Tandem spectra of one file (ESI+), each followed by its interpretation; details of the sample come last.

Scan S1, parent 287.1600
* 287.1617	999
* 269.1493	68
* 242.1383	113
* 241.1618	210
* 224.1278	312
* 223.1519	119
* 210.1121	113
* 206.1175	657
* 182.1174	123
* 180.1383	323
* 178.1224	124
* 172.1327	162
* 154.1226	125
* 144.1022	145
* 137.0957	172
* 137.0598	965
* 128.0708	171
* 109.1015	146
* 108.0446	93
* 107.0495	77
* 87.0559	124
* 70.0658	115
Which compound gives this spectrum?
Best ion formula, uncertain: C13H23N2O5+. Estimated probability 0.82. CE 27.5.
Fragment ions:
- m/z 287.1617 C13H23N2O5+ (precursor)
- m/z 269.1493 C13H21N2O4+ (loss of H2O)
- m/z 242.1383 C12H20NO4+ (loss of CH3NO)
- m/z 224.1278 C12H18NO3+ (loss of CH5NO2)
- m/z 210.1121 C11H16NO3+ (loss of C2H7NO2)
- m/z 206.1175 C12H16NO2+ (loss of CH7NO3)
- m/z 182.1174 C10H16NO2+
- m/z 180.1383 C11H18NO+
- m/z 178.1224 C11H16NO+
- m/z 172.1327 C9H18NO2+
- m/z 154.1226 C9H16NO+
- m/z 144.1022 C7H14NO2+
- m/z 137.0957 C9H13O+
- m/z 137.0598 C8H9O2+
- m/z 128.0708 C6H10NO2+
- m/z 109.1015 C8H13+
- m/z 108.0446 C6H6NO+
- m/z 107.0495 C7H7O+
- m/z 87.0559 C3H7N2O+
- m/z 70.0658 C4H8N+

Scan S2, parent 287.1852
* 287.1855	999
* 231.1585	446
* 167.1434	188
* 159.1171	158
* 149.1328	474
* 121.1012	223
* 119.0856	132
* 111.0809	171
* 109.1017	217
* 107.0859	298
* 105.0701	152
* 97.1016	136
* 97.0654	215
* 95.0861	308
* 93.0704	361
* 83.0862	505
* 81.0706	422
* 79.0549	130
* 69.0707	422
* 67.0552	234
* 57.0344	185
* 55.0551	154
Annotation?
Composition C15H27O5+; not identified further. Estimated probability 0.99. CE 27.5.
Fragment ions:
- m/z 287.1855 C15H27O5+ (precursor)
- m/z 231.1585 C12H23O4+ (loss of C3H4O)
- m/z 167.1434 C11H19O+
- m/z 159.1171 C12H15+
- m/z 149.1328 C11H17+
- m/z 121.1012 C9H13+
- m/z 119.0856 C9H11+
- m/z 111.0809 C7H11O+
- m/z 109.1017 C8H13+
- m/z 107.0859 C8H11+
- m/z 105.0701 C8H9+
- m/z 97.1016 C7H13+
- m/z 97.0654 C6H9O+
- m/z 95.0861 C7H11+
- m/z 93.0704 C7H9+
- m/z 83.0862 C6H11+
- m/z 81.0706 C6H9+
- m/z 79.0549 C6H7+
- m/z 69.0707 C5H9+
- m/z 67.0552 C5H7+
- m/z 57.0344 C3H5O+
- m/z 55.0551 C4H7+

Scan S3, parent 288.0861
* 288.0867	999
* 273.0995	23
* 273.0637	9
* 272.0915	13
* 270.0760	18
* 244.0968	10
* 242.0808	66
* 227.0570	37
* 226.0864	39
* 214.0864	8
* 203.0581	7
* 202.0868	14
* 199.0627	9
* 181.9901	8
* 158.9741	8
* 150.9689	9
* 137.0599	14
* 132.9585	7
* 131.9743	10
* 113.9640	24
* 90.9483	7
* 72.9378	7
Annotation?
Composition C15H14NO5+; not identified further. Estimated probability 0.96. CE 27.5.
Fragment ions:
- m/z 288.0867 C15H14NO5+ (precursor)
- m/z 273.0637 C14H11NO5+•
- m/z 270.0760 C15H12NO4+ (loss of H2O)
- m/z 244.0968 C14H14NO3+ (loss of CO2)
- m/z 242.0808 C14H12NO3+ (loss of CH2O2)
- m/z 227.0570 C13H9NO3+•
- m/z 226.0864 C14H12NO2+ (loss of CH2O3)
- m/z 214.0864 C13H12NO2+ (loss of C2H2O3)
- m/z 203.0581 C11H9NO3+•
- m/z 202.0868 C12H12NO2+ (loss of C3H2O3)
- m/z 199.0627 C12H9NO2+•
- m/z 137.0599 C8H9O2+

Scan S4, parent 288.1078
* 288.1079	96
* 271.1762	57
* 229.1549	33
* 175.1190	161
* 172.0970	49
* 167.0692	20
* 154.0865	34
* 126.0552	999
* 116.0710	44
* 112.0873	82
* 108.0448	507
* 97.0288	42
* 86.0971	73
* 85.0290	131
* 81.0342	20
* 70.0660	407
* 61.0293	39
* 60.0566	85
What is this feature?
Ion C12H18NO7+, likely [M+H]+ of C12H17NO7; structure open. Estimated probability 0.92. CE 27.5.
Fragment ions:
- m/z 288.1079 C12H18NO7+ (precursor)
- m/z 172.0970 C8H14NO3+
- m/z 126.0552 C6H8NO2+
- m/z 116.0710 C5H10NO2+
- m/z 108.0448 C6H6NO+
- m/z 97.0288 C5H5O2+
- m/z 86.0971 C5H12N+
- m/z 85.0290 C4H5O2+
- m/z 70.0660 C4H8N+

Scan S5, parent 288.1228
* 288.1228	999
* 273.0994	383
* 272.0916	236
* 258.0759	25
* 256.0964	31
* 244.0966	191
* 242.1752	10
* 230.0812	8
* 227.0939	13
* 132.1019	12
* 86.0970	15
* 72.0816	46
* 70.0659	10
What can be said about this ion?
Ion C16H18NO4+, likely [M+H]+ of C16H17NO4; structure open. Estimated probability 0.73. CE 27.5.
Fragment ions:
- m/z 288.1228 C16H18NO4+ (precursor)
- m/z 273.0994 C15H15NO4+•
- m/z 272.0916 C15H14NO4+ (loss of CH4)
- m/z 258.0759 C14H12NO4+ (loss of C2H6)
- m/z 256.0964 C15H14NO3+ (loss of CH4O)
- m/z 244.0966 C14H14NO3+ (loss of C2H4O)
- m/z 72.0816 C4H10N+

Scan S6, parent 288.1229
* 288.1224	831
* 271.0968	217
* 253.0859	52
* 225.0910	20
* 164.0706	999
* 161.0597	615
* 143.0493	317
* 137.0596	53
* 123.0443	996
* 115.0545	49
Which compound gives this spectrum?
Neutral formula C16H17NO4 ([M+H]+); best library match Tetrahydropapaveroline, SMILES c1(O)cc2c(cc1O)C(Cc1ccc(O)c(O)c1)NCC2. (Isoquinolines and derivatives). CE 27.5.
Fragment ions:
- m/z 288.1224 C16H18NO4+ (precursor)
- m/z 271.0968 C16H15O4+ (loss of NH3)
- m/z 253.0859 C16H13O3+ (loss of H2O + NH3)
- m/z 225.0910 C15H13O2+ (loss of CH5NO2)
- m/z 164.0706 C9H10NO2+
- m/z 161.0597 C10H9O2+
- m/z 143.0493 C10H7O+
- m/z 137.0596 C8H9O2+
- m/z 123.0443 C7H7O2+
- m/z 115.0545 C9H7+

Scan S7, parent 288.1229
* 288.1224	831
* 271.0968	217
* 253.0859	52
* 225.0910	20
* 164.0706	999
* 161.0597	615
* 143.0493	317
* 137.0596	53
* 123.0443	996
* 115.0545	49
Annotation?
Putatively Tetrahydropapaveroline (C16H17NO4, [M+H]+): Oc1ccc(CC2NCCc3cc(O)c(O)cc32)cc1O. (Organoheterocyclic compounds > Isoquinolines and derivatives). CE 27.5.
Fragment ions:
- m/z 288.1224 C16H18NO4+ (precursor)
- m/z 271.0968 C16H15O4+ (loss of NH3)
- m/z 253.0859 C16H13O3+ (loss of H2O + NH3)
- m/z 225.0910 C15H13O2+ (loss of CH5NO2)
- m/z 164.0706 C9H10NO2+
- m/z 161.0597 C10H9O2+
- m/z 143.0493 C10H7O+
- m/z 137.0596 C8H9O2+
- m/z 123.0443 C7H7O2+
- m/z 115.0545 C9H7+

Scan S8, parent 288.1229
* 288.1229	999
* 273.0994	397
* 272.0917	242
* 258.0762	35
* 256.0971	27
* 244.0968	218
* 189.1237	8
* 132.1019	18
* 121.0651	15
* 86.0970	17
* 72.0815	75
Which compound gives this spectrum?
Ion C16H18NO4+, likely [M+H]+ of C16H17NO4; structure open. Estimated probability 0.73. CE 27.5.
Fragment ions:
- m/z 288.1229 C16H18NO4+ (precursor)
- m/z 273.0994 C15H15NO4+•
- m/z 272.0917 C15H14NO4+ (loss of CH4)
- m/z 258.0762 C14H12NO4+ (loss of C2H6)
- m/z 256.0971 C15H14NO3+ (loss of CH4O)
- m/z 244.0968 C14H14NO3+ (loss of C2H4O)
- m/z 86.0970 C5H12N+
- m/z 72.0815 C4H10N+

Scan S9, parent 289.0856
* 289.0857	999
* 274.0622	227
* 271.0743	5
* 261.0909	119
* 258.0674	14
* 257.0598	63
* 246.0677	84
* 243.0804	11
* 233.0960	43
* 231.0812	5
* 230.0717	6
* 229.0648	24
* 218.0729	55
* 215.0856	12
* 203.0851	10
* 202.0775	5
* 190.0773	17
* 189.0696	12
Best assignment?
Composition C19H13O3+; not identified further. Estimated probability 0.99. CE 27.5.
Chance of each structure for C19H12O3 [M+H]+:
- 5-[2-(4-methoxyphenyl)ethynyl]naphthalene-1,4-dione, COc1ccc(C#Cc2cccc3c2C(=O)C=CC3=O)cc1: 0.07
- 6-methoxybenzo[g]phenanthrene-1,4-dione, COc1cc2c(c3c1ccc1ccccc13)C(=O)C=CC2=O: 0.06
- COc1ccc2c(c1)C#Cc1cc(OC)ccc1-c1c-2c1=O: 0.05
- 1-methoxybenzo[a]anthracene-7,12-dione, COc1cccc2ccc3c(c12)C(=O)c1ccccc1C3=O: 0.04
- other: 0.78
Fragment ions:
- m/z 289.0857 C19H13O3+ (precursor)
- m/z 274.0622 C18H10O3+•
- m/z 261.0909 C18H13O2+ (loss of CO)
- m/z 246.0677 C17H10O2+•
- m/z 243.0804 C18H11O+ (loss of CH2O2)
- m/z 233.0960 C17H13O+ (loss of C2O2)
- m/z 229.0648 C17H9O+ (loss of C2H4O2)
- m/z 218.0729 C16H10O+•
- m/z 215.0856 C17H11+ (loss of C2H2O3)
- m/z 203.0851 C16H11+ (loss of C3H2O3)
- m/z 189.0696 C15H9+

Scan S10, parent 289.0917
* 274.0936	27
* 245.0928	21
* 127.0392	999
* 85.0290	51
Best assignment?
Composition C12H17O8+; not identified further. Estimated probability 1.00. CE 27.5.
Fragment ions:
- m/z 127.0392 C6H7O3+
- m/z 85.0290 C4H5O2+

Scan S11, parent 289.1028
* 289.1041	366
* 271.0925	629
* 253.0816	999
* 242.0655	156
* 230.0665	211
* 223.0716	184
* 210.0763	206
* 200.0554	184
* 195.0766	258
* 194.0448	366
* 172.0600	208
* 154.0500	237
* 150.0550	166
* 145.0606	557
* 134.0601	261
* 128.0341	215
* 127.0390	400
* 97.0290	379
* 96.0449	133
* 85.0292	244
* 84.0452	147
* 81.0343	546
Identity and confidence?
Composition C11H17N2O7+; not identified further. Estimated probability 0.91. CE 27.5.
Fragment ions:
- m/z 289.1041 C11H17N2O7+ (precursor)
- m/z 271.0925 C11H15N2O6+ (loss of H2O)
- m/z 253.0816 C11H13N2O5+ (loss of 2 H2O)
- m/z 242.0655 C10H12NO6+ (loss of CH5NO)
- m/z 230.0665 C9H12NO6+ (loss of C2H5NO)
- m/z 223.0716 C10H11N2O4+ (loss of CH6O3)
- m/z 210.0763 C10H12NO4+ (loss of CH5NO3)
- m/z 200.0554 C8H10NO5+ (loss of C3H7NO2)
- m/z 195.0766 C9H11N2O3+ (loss of C2H6O4)
- m/z 194.0448 C9H8NO4+ (loss of C2H9NO3)
- m/z 172.0600 C7H10NO4+
- m/z 154.0500 C7H8NO3+
- m/z 150.0550 C8H8NO2+
- m/z 145.0606 C5H9N2O3+
- m/z 134.0601 C8H8NO+
- m/z 128.0341 C5H6NO3+
- m/z 127.0390 C6H7O3+
- m/z 97.0290 C5H5O2+
- m/z 96.0449 C5H6NO+
- m/z 85.0292 C4H5O2+
- m/z 84.0452 C4H6NO+
- m/z 81.0343 C5H5O+

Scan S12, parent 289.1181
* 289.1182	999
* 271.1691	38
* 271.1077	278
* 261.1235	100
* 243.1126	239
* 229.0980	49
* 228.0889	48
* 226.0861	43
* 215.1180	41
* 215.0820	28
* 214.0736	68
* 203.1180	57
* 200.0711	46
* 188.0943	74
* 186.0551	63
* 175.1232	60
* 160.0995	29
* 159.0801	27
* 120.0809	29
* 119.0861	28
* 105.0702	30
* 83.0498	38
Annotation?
Ion C15H17N2O4+, likely [M+H]+ of C15H16N2O4; structure open. Estimated probability 0.95. CE 27.5.
Fragment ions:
- m/z 289.1182 C15H17N2O4+ (precursor)
- m/z 271.1077 C15H15N2O3+ (loss of H2O)
- m/z 261.1235 C14H17N2O3+ (loss of CO)
- m/z 243.1126 C14H15N2O2+ (loss of CH2O2)
- m/z 229.0980 C13H13N2O2+ (loss of C2H4O2)
- m/z 228.0889 C13H12N2O2+•
- m/z 226.0861 C14H12NO2+ (loss of CH5NO2)
- m/z 215.1180 C13H15N2O+ (loss of C2H2O3)
- m/z 215.0820 C12H11N2O2+ (loss of C3H6O2)
- m/z 214.0736 C12H10N2O2+•
- m/z 203.1180 C12H15N2O+ (loss of C3H2O3)
- m/z 200.0711 C12H10NO2+ (loss of C3H7NO2)
- m/z 188.0943 C11H12N2O+•
- m/z 186.0551 C11H8NO2+
- m/z 175.1232 C11H15N2+
- m/z 160.0995 C10H12N2+•
- m/z 159.0801 C11H11O+
- m/z 120.0809 C8H10N+
- m/z 119.0861 C9H11+
- m/z 105.0702 C8H9+
- m/z 83.0498 C5H7O+

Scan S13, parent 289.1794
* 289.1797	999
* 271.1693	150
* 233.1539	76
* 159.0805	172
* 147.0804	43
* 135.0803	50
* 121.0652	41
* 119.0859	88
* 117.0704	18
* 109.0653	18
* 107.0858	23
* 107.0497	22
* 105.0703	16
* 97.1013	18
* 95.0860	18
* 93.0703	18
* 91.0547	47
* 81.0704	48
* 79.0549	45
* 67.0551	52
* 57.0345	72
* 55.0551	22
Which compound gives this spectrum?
Composition C18H25O3+; not identified further. Estimated probability 1.00. CE 27.5.
Fragment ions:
- m/z 289.1797 C18H25O3+ (precursor)
- m/z 271.1693 C18H23O2+ (loss of H2O)
- m/z 233.1539 C15H21O2+ (loss of C3H4O)
- m/z 159.0805 C11H11O+
- m/z 147.0804 C10H11O+
- m/z 135.0803 C9H11O+
- m/z 121.0652 C8H9O+
- m/z 119.0859 C9H11+
- m/z 117.0704 C9H9+
- m/z 109.0653 C7H9O+
- m/z 107.0858 C8H11+
- m/z 107.0497 C7H7O+
- m/z 105.0703 C8H9+
- m/z 97.1013 C7H13+
- m/z 95.0860 C7H11+
- m/z 93.0703 C7H9+
- m/z 91.0547 C7H7+
- m/z 81.0704 C6H9+
- m/z 79.0549 C6H7+
- m/z 67.0551 C5H7+
- m/z 57.0345 C3H5O+
- m/z 55.0551 C4H7+

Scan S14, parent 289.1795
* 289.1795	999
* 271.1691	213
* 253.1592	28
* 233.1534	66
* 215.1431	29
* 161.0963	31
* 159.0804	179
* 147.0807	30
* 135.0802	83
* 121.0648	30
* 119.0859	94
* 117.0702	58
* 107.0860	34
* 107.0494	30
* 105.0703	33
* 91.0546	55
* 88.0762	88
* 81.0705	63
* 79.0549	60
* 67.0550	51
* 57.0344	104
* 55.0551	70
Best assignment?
Composition C18H25O3+; not identified further. Estimated probability 1.00. CE 27.5.
Fragment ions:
- m/z 289.1795 C18H25O3+ (precursor)
- m/z 271.1691 C18H23O2+ (loss of H2O)
- m/z 253.1592 C18H21O+ (loss of 2 H2O)
- m/z 233.1534 C15H21O2+ (loss of C3H4O)
- m/z 215.1431 C15H19O+ (loss of C3H6O2)
- m/z 161.0963 C11H13O+
- m/z 159.0804 C11H11O+
- m/z 147.0807 C10H11O+
- m/z 135.0802 C9H11O+
- m/z 121.0648 C8H9O+
- m/z 119.0859 C9H11+
- m/z 117.0702 C9H9+
- m/z 107.0860 C8H11+
- m/z 107.0494 C7H7O+
- m/z 105.0703 C8H9+
- m/z 91.0546 C7H7+
- m/z 81.0705 C6H9+
- m/z 79.0549 C6H7+
- m/z 67.0550 C5H7+
- m/z 57.0344 C3H5O+
- m/z 55.0551 C4H7+

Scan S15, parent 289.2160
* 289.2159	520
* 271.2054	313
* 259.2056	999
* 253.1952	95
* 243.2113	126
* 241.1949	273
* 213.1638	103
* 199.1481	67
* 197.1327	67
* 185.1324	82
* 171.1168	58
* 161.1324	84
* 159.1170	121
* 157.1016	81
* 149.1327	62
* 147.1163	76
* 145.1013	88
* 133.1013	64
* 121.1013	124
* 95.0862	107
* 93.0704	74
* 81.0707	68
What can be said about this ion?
Composition C19H29O2+; not identified further. Estimated probability 1.00. CE 27.5.
Fragment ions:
- m/z 289.2159 C19H29O2+ (precursor)
- m/z 271.2054 C19H27O+ (loss of H2O)
- m/z 259.2056 C18H27O+ (loss of CH2O)
- m/z 253.1952 C19H25+ (loss of 2 H2O)
- m/z 243.2113 C18H27+ (loss of CH2O2)
- m/z 241.1949 C18H25+ (loss of CH4O2)
- m/z 213.1638 C16H21+ (loss of C3H8O2)
- m/z 199.1481 C15H19+ (loss of C4H10O2)
- m/z 185.1324 C14H17+
- m/z 171.1168 C13H15+
- m/z 161.1324 C12H17+
- m/z 159.1170 C12H15+
- m/z 157.1016 C12H13+
- m/z 149.1327 C11H17+
- m/z 147.1163 C11H15+
- m/z 145.1013 C11H13+
- m/z 133.1013 C10H13+
- m/z 121.1013 C9H13+
- m/z 95.0862 C7H11+
- m/z 93.0704 C7H9+
- m/z 81.0707 C6H9+

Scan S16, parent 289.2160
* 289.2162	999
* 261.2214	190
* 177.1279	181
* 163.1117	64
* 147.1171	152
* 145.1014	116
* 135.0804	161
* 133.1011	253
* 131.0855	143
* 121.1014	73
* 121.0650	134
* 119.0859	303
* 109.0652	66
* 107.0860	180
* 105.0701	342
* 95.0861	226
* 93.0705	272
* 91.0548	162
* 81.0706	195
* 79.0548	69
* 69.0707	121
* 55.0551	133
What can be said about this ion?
Composition C19H29O2+; not identified further. Estimated probability 1.00. CE 27.5.
Fragment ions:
- m/z 289.2162 C19H29O2+ (precursor)
- m/z 261.2214 C18H29O+ (loss of CO)
- m/z 177.1279 C12H17O+
- m/z 163.1117 C11H15O+
- m/z 147.1171 C11H15+
- m/z 145.1014 C11H13+
- m/z 135.0804 C9H11O+
- m/z 133.1011 C10H13+
- m/z 131.0855 C10H11+
- m/z 121.1014 C9H13+
- m/z 121.0650 C8H9O+
- m/z 119.0859 C9H11+
- m/z 109.0652 C7H9O+
- m/z 107.0860 C8H11+
- m/z 105.0701 C8H9+
- m/z 95.0861 C7H11+
- m/z 93.0705 C7H9+
- m/z 91.0548 C7H7+
- m/z 81.0706 C6H9+
- m/z 79.0548 C6H7+
- m/z 69.0707 C5H9+
- m/z 55.0551 C4H7+

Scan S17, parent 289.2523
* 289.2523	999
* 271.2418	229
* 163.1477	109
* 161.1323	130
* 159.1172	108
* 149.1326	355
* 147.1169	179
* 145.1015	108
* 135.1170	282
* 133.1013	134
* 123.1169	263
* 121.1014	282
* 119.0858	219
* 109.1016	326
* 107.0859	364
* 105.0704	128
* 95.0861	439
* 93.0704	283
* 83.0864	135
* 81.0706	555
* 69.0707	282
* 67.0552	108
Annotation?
Composition C20H33O+; not identified further. Estimated probability 1.00. CE 27.5.
Fragment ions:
- m/z 289.2523 C20H33O+ (precursor)
- m/z 271.2418 C20H31+ (loss of H2O)
- m/z 163.1477 C12H19+
- m/z 161.1323 C12H17+
- m/z 159.1172 C12H15+
- m/z 149.1326 C11H17+
- m/z 147.1169 C11H15+
- m/z 145.1015 C11H13+
- m/z 135.1170 C10H15+
- m/z 133.1013 C10H13+
- m/z 123.1169 C9H15+
- m/z 121.1014 C9H13+
- m/z 119.0858 C9H11+
- m/z 109.1016 C8H13+
- m/z 107.0859 C8H11+
- m/z 105.0704 C8H9+
- m/z 95.0861 C7H11+
- m/z 93.0704 C7H9+
- m/z 83.0864 C6H11+
- m/z 81.0706 C6H9+
- m/z 69.0707 C5H9+
- m/z 67.0552 C5H7+

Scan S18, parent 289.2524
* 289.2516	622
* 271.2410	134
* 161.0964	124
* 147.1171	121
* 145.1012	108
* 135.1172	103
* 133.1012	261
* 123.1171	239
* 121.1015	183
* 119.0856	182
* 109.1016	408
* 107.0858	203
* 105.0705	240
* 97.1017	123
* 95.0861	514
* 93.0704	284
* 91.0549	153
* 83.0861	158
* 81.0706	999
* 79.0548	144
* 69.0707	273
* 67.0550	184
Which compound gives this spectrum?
Composition C20H33O+; not identified further. Estimated probability 1.00. CE 27.5.
Fragment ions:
- m/z 289.2516 C20H33O+ (precursor)
- m/z 161.0964 C11H13O+
- m/z 147.1171 C11H15+
- m/z 145.1012 C11H13+
- m/z 135.1172 C10H15+
- m/z 133.1012 C10H13+
- m/z 123.1171 C9H15+
- m/z 121.1015 C9H13+
- m/z 119.0856 C9H11+
- m/z 109.1016 C8H13+
- m/z 107.0858 C8H11+
- m/z 105.0705 C8H9+
- m/z 97.1017 C7H13+
- m/z 95.0861 C7H11+
- m/z 93.0704 C7H9+
- m/z 91.0549 C7H7+
- m/z 83.0861 C6H11+
- m/z 81.0706 C6H9+
- m/z 79.0548 C6H7+
- m/z 69.0707 C5H9+
- m/z 67.0550 C5H7+

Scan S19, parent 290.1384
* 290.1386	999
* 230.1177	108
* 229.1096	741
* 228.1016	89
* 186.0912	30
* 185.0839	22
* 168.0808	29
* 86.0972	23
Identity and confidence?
Composition C16H20NO4+; not identified further. Estimated probability 0.97. CE 27.5.
Fragment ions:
- m/z 290.1386 C16H20NO4+ (precursor)
- m/z 230.1177 C14H16NO2+ (loss of C2H4O2)
- m/z 229.1096 C14H15NO2+•
- m/z 228.1016 C14H14NO2+ (loss of C2H6O2)
- m/z 186.0912 C12H12NO+

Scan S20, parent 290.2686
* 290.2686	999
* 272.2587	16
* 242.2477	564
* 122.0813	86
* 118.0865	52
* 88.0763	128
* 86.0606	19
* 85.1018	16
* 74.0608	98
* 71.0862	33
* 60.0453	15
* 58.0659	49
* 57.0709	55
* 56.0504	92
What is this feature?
Ion C16H36NO3+, likely [M+H]+ of C16H35NO3; structure open. Estimated probability 0.90. CE 27.5.
Chance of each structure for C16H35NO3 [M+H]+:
- N,N-bis(2-hydroxyethyl)dodecan-1-amine oxide, CCCCCCCCCCCC[N+]([O-])(CCO)CCO: 0.49
- other: 0.51
Fragment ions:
- m/z 290.2686 C16H36NO3+ (precursor)
- m/z 242.2477 C15H32NO+ (loss of CH4O2)
- m/z 122.0813 C4H12NO3+
- m/z 118.0865 C5H12NO2+
- m/z 88.0763 C4H10NO+
- m/z 74.0608 C3H8NO+
- m/z 71.0862 C5H11+
- m/z 58.0659 C3H8N+
- m/z 56.0504 C3H6N+

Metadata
Source given for the study: Coptis chinensis
Acquired on: Q Exactive
Data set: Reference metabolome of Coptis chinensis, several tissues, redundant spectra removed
